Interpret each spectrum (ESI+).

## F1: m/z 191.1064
top: 117.0697 [C9H9+ (C3H6O2 lost)], 145.1002 [C11H13+ (CH2O2 lost)] | high: 91.0549 [C7H7+], 107.0488 [C7H7O+ (C5H8O lost)] | mid: 105.0704 [C8H9+ (C4H6O2 lost)], 118.0769 [C9H10+•], 119.0850 [C9H11+ (C3H4O2 lost)], 130.0768, 163.0747 [C10H11O2+ (C2H4 lost)] | low: 79.0541, 115.0533, 135.0819, 143.0865
ID: Composition C12H15O2+; not identified further. Retention 8.1 min.

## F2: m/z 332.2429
top: 85.0283 [C4H5O2+] | high: 60.0813 [C3H10N+], 332.2409 [C17H34NO5+ precursor] | mid: 75.0444 [C3H7O2+], 135.1133, 145.0486 [C6H9O4+], 163.0682, 174.1129 [C8H16NO3+], 226.0347, 236.9811, 250.8010, 255.1568, 273.1659 | low: 205.0917
ID: [M+H]+ of CAR 10:0;O, C17H33NO5 (rule-based lipid annotation). Retention 7.9 min.

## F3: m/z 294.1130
top: 103.0542 [C8H7+], 276.1010 [C18H14NO2+ (H2O lost)] | high: 206.0960 [C15H12N+ (C3H4O3 lost)], 234.0905 [C16H12NO+ from *Cc1nc(-c2ccccc2)c(-c2ccccc2)o1], 294.1111 [C18H16NO3+ precursor] | mid: 117.0697 [C9H9+] | low: 277.1047
ID: oxaprozin, C18H15NO3, [M+H]+, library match (level 2). SMILES O=C(O)CCc1nc(-c2ccccc2)c(-c2ccccc2)o1. Compound class: Organoheterocyclic compounds > Azoles. Retention 10.0 min.

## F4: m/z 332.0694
top: 95.0602 [C5H7N2+] | high: 121.0396 [C6H5N2O+], 164.0810 [C8H10N3O+] | mid: 332.0682 [C15H14N3O4S+ precursor] | low: 44.0501 [C2H6N+]
ID: [M+H]+, C15H13N3O4S, c1ccc2c(c1)S(=O)(=O)N(C)C(C(O)=Nc1ccccn1)=C2O, Piroxicam [level 2] Alternative with the same formula: COC(=O)Nc1nc2ccc(S(=O)(=O)c3ccccc3)cc2[nH]1. (Organoheterocyclic compounds > Benzothiazines). Retention 8.3 min.

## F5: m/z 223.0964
top: 181.0853 [C10H13O3+ (C2H2O lost)] | mid: 71.0490 [C4H7O+], 139.0391 [C7H7O3+ (C5H8O lost)], 153.0540 [C8H9O3+ (C4H6O lost)], 163.0747 [C10H11O2+ (C2H4O2 lost)] | low: 43.0183, 43.0548, 79.0543, 121.0293, 135.0807, 182.0878
ID: Composition C12H15O4+; not identified further. Likely class: Fatty Acyls. Retention 9.2 min.
Candidates for C12H16O5 [M+H-H2O]+, with the chance of each: CMPF, CCCc1oc(CCC(=O)O)c(C(=O)O)c1C 0.30 | something else 0.70

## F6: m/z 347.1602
top: 215.1172 [C13H15N2O+] | high: 101.0234 [C4H5O3+] | mid: 216.1190, 247.1444 [C14H19N2O2+], 269.1260, 315.1332 [C17H19N2O4+ (CH4O lost)], 347.1583 [C18H23N2O5+ precursor] | low: 73.0278, 174.0913, 187.1214, 259.0300, 301.1557, 315.1698, 329.1485
ID: Ion C18H23N2O5+, likely [M+H]+ of C18H22N2O5; structure open. Retention 7.8 min.

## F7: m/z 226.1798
top: 57.0699 [C4H9+], 81.0696 [C6H9+], 83.0856 [C6H11+], 95.0855 [C7H11+] | high: 43.0545, 55.0540 [C4H7+], 69.0704 [C5H9+], 79.0542 [C6H7+], 93.0700 [C7H9+], 97.1007 [C7H13+], 100.0753 [C5H10NO+], 107.0844 [C8H11+], 163.1482 [C12H19+ (CH5NO2 lost)], 180.1753 [C12H22N+ (CH2O2 lost)]
ID: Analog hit: FA 13:1;O2 | [M+H-H2O]+ | delta -0.9840 | +HN -O. Ion formula C13H24NO2+. Most simply O replaced by NH (such as acid to amide), position undetermined. The formula is firmer than the structure. Retention 9.1 min.

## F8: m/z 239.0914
top: 179.0695 [C10H11O3+ (C2H4O2 lost)], 193.0852 [C11H13O3+ (CH2O2 lost)] | mid: 55.0183 [C3H3O+], 91.0540 [C7H7+], 93.0699 [C7H9+], 119.0855 [C9H11+], 133.0648 [C9H9O+], 147.0798 [C10H11O+ (C2H4O4 lost)], 161.0594 [C10H9O2+ (C2H6O3 lost)], 165.0539 [C9H9O3+ (C3H6O2 lost)], 175.0747 [C11H11O2+ (CH2O2 + H2O lost)], 221.0787 | low: 105.0693, 119.0487
ID: Ion C12H15O5+, likely [M+H]+ of C12H14O5; structure open. Retention 6.9 min.
Candidates for C12H14O5 [M+H]+, with the chance of each: 3-carboxy-4-methyl-5-propylene-2-furanpropanoic acid, CC=Cc1oc(CCC(=O)O)c(C(=O)O)c1C 0.39 | 3,4-dimethyl-5-carboxyethyl-2-furanacrylic acid, Cc1c(C=CC(=O)O)oc(CCC(=O)O)c1C 0.05 | something else 0.56

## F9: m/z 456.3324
top: 456.3301 [C25H46NO6+ precursor] | mid: 60.0807 [C3H10N+], 85.0288 [C4H5O2+], 121.1010 [C9H13+], 135.1157 [C10H15+], 277.2154 [C18H29O2+], 379.2453 | low: 67.0549 [C5H7+], 144.1021 [C7H14NO2+], 149.1301, 151.1097, 278.2180, 279.1576, 361.2338
ID: CAR 18:2;O2, C25H45NO6, [M+H]+; acylcarnitine by its class-specific fragments. Only the carbons, unsaturation and extra oxygens of the chain are known. Retention 9.9 min.

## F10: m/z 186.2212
top: 186.2203 [C12H28N+ precursor] | high: 41.0390 [C3H5+], 57.0700 [C4H9+], 130.1583 [C8H20N+ (C4H8 lost)] | mid: 43.0541 [C3H7+], 55.0552, 74.0963 [C4H12N+], 128.1405 | low: 86.0936, 95.9729, 116.9586, 127.9558, 128.8936, 139.9640
ID: Composition C12H28N+; not identified further. Likely class: Organonitrogen compounds. Retention 7.0 min.

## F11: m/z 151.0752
top: 67.0544 [C5H7+ (C4H4O2 lost)], 95.0855 [C7H11+ (C2O2 lost)], 123.0801 [C8H11O+ (CO lost)] | high: 43.0185 [C2H3O+], 55.0547 [C4H7+ (C5H4O2 lost)], 69.0337 [C4H5O+ (C5H6O lost)], 77.0386 [C6H5+ (C3H6O2 lost)], 79.0542 [C6H7+ (C3H4O2 lost)], 93.0698 [C7H9+ (C2H2O2 lost)], 105.0703 [C8H9+ (CH2O2 lost)], 108.0562 [C7H8O+•], 151.0749 [C9H11O2+ precursor] | mid: 41.0392 [C3H5+], 81.0698 [C6H9+ (C3H2O2 lost)]
ID: Composition C9H11O2+; not identified further. Retention 8.6 min.

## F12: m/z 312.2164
top: 85.0283 [C4H5O2+] | high: 60.0810 [C3H10N+], 95.0485 [C6H7O+], 173.1314, 222.1839 [C14H24NO+ (C3H6O3 lost)], 236.8050, 312.2173 [C17H30NO4+ precursor] | mid: 88.0391 [C3H6NO2+], 107.0471, 195.9731, 198.9382, 235.0644, 253.1437 [C14H21O4+ (C3H9N lost)], 269.0199
ID: Lipid: CAR 10:2 (C17H29NO4, [M+H]+). Double-bond position and branching are not determined. Retention 8.1 min.

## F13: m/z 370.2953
top: 85.0283 [C4H5O2+], 370.2926 [C21H40NO4+ precursor] | high: 60.0815 [C3H10N+], 149.0947 | mid: 55.0531, 67.0530, 81.0695 [C6H9+], 105.0697 [C8H9+], 107.0863 [C8H11+], 111.0448 [C6H7O2+], 117.0698 [C9H9+], 121.1026, 126.0639, 311.2202 [C18H31O4+ (C3H9N lost)]
ID: CAR 14:1, C21H39NO4, [M+H]+; acylcarnitine by its class-specific fragments. Double-bond position and branching are not determined. Retention 10.2 min.

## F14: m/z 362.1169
top: 149.0703 [C8H9N2O+], 150.0906 [C9H12NO+], 168.1010 [C9H14NO2+], 298.1532 [C17H20N3O2+ (O2S lost)], 362.1153 [C17H20N3O4S+ precursor] | high: 120.0806 [C8H10N+], 151.0987 [C9H13NO+•], 166.0855 [C9H12NO2+], 195.0209, 214.0520 | mid: 283.1299 | low: 136.0752 [C8H10NO+], 257.1267, 299.1545
ID: C17H19N3O4S, [M+H]+: Omeprazole sulfone or an isomer (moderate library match). COc1ccc2[nH]c(S(=O)(=O)Cc3ncc(C)c(OC)c3C)nc2c1. Class: Organoheterocyclic compounds > Benzimidazoles. Retention 7.8 min.

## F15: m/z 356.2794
top: 85.0280 [C4H5O2+] | high: 213.1831, 297.2039, 356.2781 [C20H38NO4+ precursor] | mid: 60.0808 [C3H10N+], 69.0318, 97.0994, 111.0803 [C7H11O+], 111.1149, 135.1169 [C10H15+], 195.1735 [C13H23O+], 281.7922, 298.2144, 323.9869
ID: CAR 13:1, C20H37NO4, [M+H]+; acylcarnitine by its class-specific fragments. Double-bond position and branching are not determined. Retention 9.8 min.

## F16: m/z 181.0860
top: 43.0547 [C3H7+], 71.0493 [C4H7O+], 139.0387 [C7H7O3+ (C3H6 lost)] | high: 43.0183 [C2H3O+], 57.0339 [C3H5O+], 65.0388 [C5H5+], 91.0543 [C7H7+ (C3H6O3 lost)], 93.0333 [C6H5O+ (C4H8O2 lost)], 121.0282 [C7H5O2+ (C3H8O lost)], 135.0439 [C8H7O2+ (C2H6O lost)], 152.0462 [C8H8O3+•], 153.0540 [C8H9O3+ (C2H4 lost)], 163.0747 [C10H11O2+ (H2O lost)], 181.0851 [C10H13O3+ precursor]
ID: Composition C10H13O3+; not identified further. May be an in-source fragment. Retention 9.1 min.

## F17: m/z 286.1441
top: 201.0540 [C12H9O3+ from *C(=O)C=CC=Cc1ccc2c(c1)OCO2] | high: 135.0433 [C8H7O2+], 286.1424 [C17H20NO3+ precursor] | mid: 69.0701 [C5H9+], 112.0753 [C6H10NO+ from *C(=O)N1CCCCC1], 115.0539 [C9H7+], 143.0491 [C10H7O+], 171.0431 [C11H7O2+], 173.0587 [C11H9O2+ from *C=CC=Cc1ccc2c(c1)OCO2] | low: 84.0808 [C5H10N+ tetrahydropyridinium (piperidine type)], 86.0963 [C5H12N+ from *N1CCCCC1], 151.0991, 202.0569
ID: Neutral formula C17H19NO3 ([M+H]+); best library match Piperine, SMILES O=C(C=CC=Cc1ccc2c(c1)OCO2)N1CCCCC1. Regioisomers cannot be ruled out by MS2. Class: Alkaloids and derivatives. Retention 9.9 min.

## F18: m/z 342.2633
top: 85.0284 [C4H5O2+] | high: 60.0811 [C3H10N+], 342.2626 [C19H36NO4+ precursor] | mid: 144.1008 [C7H14NO2+], 163.1478 [C12H19+], 283.1891 [C16H27O4+ (C3H9N lost)] | low: 83.0856, 97.1018, 121.1013, 157.0482, 181.1573
ID: Fragments are those of a acylcarnitine. Mass fits CAR 12:1, C19H35NO4, as [M+H]+. Retention 9.3 min.

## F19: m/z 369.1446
top: 106.0646 [C7H8N+] | high: 200.0677 [C9H12O5+•], 369.1428 [C20H21N2O5+ precursor] | mid: 119.0854 [C9H11+], 120.0794, 130.0627, 143.0922, 158.0594 [C10H8NO+], 181.0846, 208.1106, 218.0800 [C12H12NO3+], 254.1138, 305.1277 [C19H17N2O2+ (CH2O2 + H2O lost)], 309.1185
ID: Ion C20H21N2O5+, likely [M+H]+ of C20H20N2O5; structure open. Likely class: Carboxylic acids and derivatives. Retention 8.3 min.
Candidates for C20H20N2O5 [M+H]+, with the chance of each: O=C(O)CC(N=Cc1ccccc1)C(=O)NC(Cc1ccccc1)C(=O)O (in silico) 0.13 | O=C(O)CC1NC(c2ccccc2)N(C(Cc2ccccc2)C(=O)O)C1=O (in silico) 0.05 | something else 0.82

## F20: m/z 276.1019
top: 103.0542 [C8H7+] | high: 234.0908 [C16H12NO+ (C2H2O lost)], 276.1005 [C18H14NO2+ precursor] | mid: 117.0694 [C9H9+], 206.0955 [C15H12N+ (C3H2O2 lost)]
ID: [M+H-H2O]+ of C18H15NO3: oxaprozin, O=C(O)CCc1nc(-c2ccccc2)c(-c2ccccc2)o1. Likely class: Azoles. Retention 10.0 min.
Candidates for C18H15NO3 [M+H-H2O]+, with the chance of each: oxaprozin, O=C(O)CCc1nc(-c2ccccc2)c(-c2ccccc2)o1 0.91 | something else 0.09

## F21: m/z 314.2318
top: 85.0283 [C4H5O2+] | high: 314.2316 [C17H32NO4+ precursor] | mid: 60.0810 [C3H10N+], 69.0705, 153.1276 [C10H17O+], 255.1579 [C14H23O4+ (C3H9N lost)] | low: 83.0857, 86.0308, 135.1156 [C10H15+], 144.1024
ID: CAR 10:1, C17H32NO4, [M]+ (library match). The chain is known only by its carbons and double bonds. (acylcarnitine). Retention 8.3 min.

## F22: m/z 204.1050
top: 55.0542 [C4H7+], 58.9953 [C2H3S+], 81.0697 [C6H9+], 100.1117 [C6H14N+] | high: 55.0178 [C3H3O+], 61.0104 [C2H5S+], 83.0860 [C6H11+], 86.9889 [C3H3OS+], 105.0010 [C3H5O2S+ (C6H13N lost)], 115.0573 [C6H11S+ (C3H7NO2 lost)], 158.0975 | mid: 74.0064 [C2H4NS+], 141.0734 [C8H13S+ (CH5NO2 lost)], 143.8587
ID: Ion C9H18NO2S+, likely [M+H]+ of C9H17NO2S; structure open. Likely class: Carboxylic acids and derivatives. Retention 7.0 min.
Candidates for C9H17NO2S [M+H]+, with the chance of each: 2-pentyl-1,3-thiazolidine-4-carboxylic acid, CCCCCC1NC(C(=O)O)CS1 0.27 | 2-pentan-2-yl-1,3-thiazolidine-4-carboxylic acid, CCCC(C)C1NC(C(=O)O)CS1 0.12 | CC(C)CCC1NC(C(=O)O)CS1 (in silico) 0.04 | CCC(C)CC1NC(C(=O)O)CS1 (in silico) 0.03 | something else 0.54

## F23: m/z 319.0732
top: 233.0360 [C13H10ClO2+ from *Oc1ccc(C(=O)c2ccc(Cl)cc2)cc1] | high: 138.9943 [C7H4ClO+ from *C(=O)c1ccc(Cl)cc1] | mid: 121.0282 [C7H5O2+] | low: 234.0385
ID: [M+H]+ of C17H15ClO4: Fenofibric acid, CC(C)(Oc1ccc(C(=O)c2ccc(Cl)cc2)cc1)C(=O)O. Likely class: Benzene and substituted derivatives. Retention 10.1 min.
Candidates for C17H15ClO4 [M+H]+, with the chance of each: Fenofibric acid, CC(C)(Oc1ccc(C(=O)c2ccc(Cl)cc2)cc1)C(=O)O 0.97 | something else 0.03

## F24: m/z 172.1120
top: 143.0728 [C10H9N+•], 144.0805 [C10H10N+ (C2H4 lost)] | high: 172.1116 [C12H14N+ precursor] | mid: 98.9613, 117.0679, 156.0788, 157.0885 | low: 127.0542, 130.0651
ID: Ion C12H14N+, likely [M+H]+ of C12H13N; structure open. Retention 10.1 min.
Candidates for C12H13N [M+H]+, with the chance of each: CCc1c[nH]cc1-c1ccccc1 (in silico) 0.15 | N-ethylnaphthalen-1-amine, CCNc1cccc2ccccc12 0.14 | N-ethylnaphthalen-2-amine, CCNc1ccc2ccccc2c1 0.09 | something else 0.62

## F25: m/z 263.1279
top: 55.0547 [C4H7+], 81.0695 [C6H9+], 83.0857 [C6H11+] | high: 69.0677, 105.0681, 121.0998, 146.1074, 147.1210, 149.1320 [C11H17+], 157.0989, 158.8646, 165.0538 [C9H9O3+ (C6H10O lost)], 179.0692 [C10H11O3+ (C5H8O lost)], 203.1775
ID: Composition C15H19O4+; not identified further. Retention 9.8 min.

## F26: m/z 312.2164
top: 85.0285 [C4H5O2+] | high: 123.1162 [C9H15+], 312.2148 [C17H30NO4+ precursor] | mid: 60.0809 [C3H10N+], 67.0540 [C5H7+], 86.0312, 144.1014 [C7H14NO2+], 151.1097, 239.0837, 253.1421 [C14H21O4+ (C3H9N lost)] | low: 70.0661, 81.0700, 93.0689, 269.0942
ID: Lipid: CAR 10:2 (C17H29NO4, [M+H]+). Retention 7.2 min.

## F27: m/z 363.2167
top: 121.0644 [C8H9O+], 327.1948 [C21H27O3+ (2 H2O lost)], 363.2143 [C21H31O5+ precursor] | high: 97.0640 [C6H9O+], 123.0793 [C8H11O+], 241.1563, 267.1720, 269.1880, 291.1739 [C21H23O+ (H8O4 lost)], 297.1830 [C20H25O2+ (CH6O3 lost)], 309.1836 [C21H25O2+ (3 H2O lost)] | mid: 145.1008 [C11H13+], 281.1886 [C20H25O+ (CH6O4 lost)], 345.2036
ID: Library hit: Hydrocortisone; C21H30O5; [M+H]+; C12(C)CCC(=O)C=C1CCC1C2C(O)CC2(C)C1CCC2(O)C(=O)CO. Class: Lipids and lipid-like molecules / Steroids and steroid derivatives. Retention 8.4 min.

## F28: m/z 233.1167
top: 149.0601 [C9H9O2+ (C5H8O lost)], 173.0953 [C12H13O+ (C2H4O2 lost)] | high: 117.0711, 121.0273 [C7H5O2+], 121.0641 [C8H9O+], 145.0995, 168.8671, 177.0902 [C11H13O2+ (C3H4O lost)], 233.1163 [C14H17O3+ precursor] | mid: 67.9335, 128.8709, 143.0815, 172.1084, 205.1237
ID: Composition C14H17O3+; not identified further. Retention 9.0 min.

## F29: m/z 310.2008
top: 85.0284 [C4H5O2+] | mid: 60.0817, 81.0702 [C6H9+], 93.0693 [C7H9+], 121.1011 [C9H13+], 157.0488 [C7H9O4+], 251.1266 [C14H19O4+ (C3H9N lost)], 310.1981 [C17H28NO4+ precursor] | low: 79.0544, 144.1019, 149.0946
ID: acylcarnitine; CAR 10:3; C17H27NO4; [M+H]+. Retention 7.3 min.

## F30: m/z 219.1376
top: 117.0693 [C9H9+], 121.0651 [C8H9O+ (C6H10O lost)], 159.1160 [C12H15+ (C2H4O2 lost)], 177.0899 [C11H13O2+ (C3H6 lost)] | high: 55.0545 [C4H7+], 105.0691 [C8H9+] | mid: 91.0541 [C7H7+], 129.0215, 131.0852 [C10H11+ (C4H8O2 lost)], 145.0639 [C10H9O+ (C4H10O lost)], 147.0791, 161.0960 [C11H13O+ (C3H6O lost)], 172.8603, 203.1425
ID: Composition C14H19O2+; not identified further. Retention 9.1 min.

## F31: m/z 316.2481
top: 85.0288 [C4H5O2+] | high: 316.2473 [C17H34NO4+ precursor] | mid: 60.0811 [C3H10N+], 155.1423 [C10H19O+], 257.1731 [C14H25O4+ (C3H9N lost)] | low: 144.1019 [C7H14NO2+], 201.0528
ID: Lipid CAR 10:0 (C17H33NO4, [M+H]+), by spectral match. The spectrum gives chain length, not branching or attachment site. (acylcarnitine). Retention 8.9 min.

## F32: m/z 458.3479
top: 458.3448 [C25H48NO6+ precursor] | high: 60.0808 [C3H10N+], 297.2413 [C18H33O3+] | mid: 57.0342 [C3H5O+], 85.0277 [C4H5O2+], 298.2501, 425.8239 | low: 90.9778, 121.0494 [C4H9O4+], 144.1012 [C7H14NO2+], 174.0316, 242.9070, 279.2307 [C18H31O2+], 316.9784
ID: Level 3: CAR 18:1;O2 | C25H47NO6 | [M+H]+. Retention 10.2 min.

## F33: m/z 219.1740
top: 203.1426 [C14H19O+ (CH4 lost)], 219.1734 [C15H23O+ precursor] | high: 119.0845 [C9H11+] | mid: 43.0185 [C2H3O+], 43.0541 [C3H7+], 55.0538 [C4H7+], 109.0651 [C7H9O+], 129.0216, 133.1021, 161.0951 [C11H13O+ (C4H10 lost)], 170.1072, 170.9388, 173.0967, 174.1040
ID: Composition C15H23O+; not identified further. Retention 8.8 min.

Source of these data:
Organism: Homo sapiens
MS platform: 6545 Q-TOF LC/MS
Study: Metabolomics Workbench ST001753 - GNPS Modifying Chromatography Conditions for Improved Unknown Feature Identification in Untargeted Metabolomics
